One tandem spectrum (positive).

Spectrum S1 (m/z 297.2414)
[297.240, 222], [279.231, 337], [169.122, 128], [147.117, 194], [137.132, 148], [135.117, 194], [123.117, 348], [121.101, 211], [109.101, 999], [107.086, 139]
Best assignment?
[M+H]+ of C18H32O3. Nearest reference: FA 18:2;O; the fit is partial. (fatty acid). tR 342 s.

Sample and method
Listed for the study as a whole: Homo sapiens, Felis catus
Acquired on: qExactive
Method: C18 reversed phase, positive mode, QExactive, data-dependent MS/MS
Extract: 70% methanol swab extract
Data set: Fermentation Festival Samples GNPS
